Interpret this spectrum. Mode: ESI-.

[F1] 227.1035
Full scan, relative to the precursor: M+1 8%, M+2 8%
68.9949(11)
82.0288(14) C4H4NO- loss of C6H11NO3
106.0168(7)
112.0393(8) C5H6NO2- loss of C5H9NO2
112.9845(10)
127.0875(15) C6H11N2O- loss of C4H4O3
132.0590(7)
183.1139(60) C9H15N2O2- loss of CO2
227.1035(100) C10H15N2O4- precursor
Call: C10H15N2O4-; most likely C10H16N2O4 as [M-H]-. No structure assigned. Observed at 128 s. Energy setting: 57.
Ranked candidates for C10H16N2O4 [M-H]-: Pyroglutamylvaline, CC(C)C(NC(=O)C1CCC(=O)N1)C(=O)O 0.25; CC(C)C(N)C(=O)N1C(=O)CCC1C(=O)O 0.12; not listed 0.63

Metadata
Mass spectrometer: Thermo Q Exactive HF hybrid Orbitrap
Study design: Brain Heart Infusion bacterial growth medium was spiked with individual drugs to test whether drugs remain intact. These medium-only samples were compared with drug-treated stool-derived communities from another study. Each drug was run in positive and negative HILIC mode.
This injection: medium: Brain Heart Infusion; run type: medium control; dose: 20 µM; treatment: Midazolamhydrochloride; material: bacterial growth medium
Study: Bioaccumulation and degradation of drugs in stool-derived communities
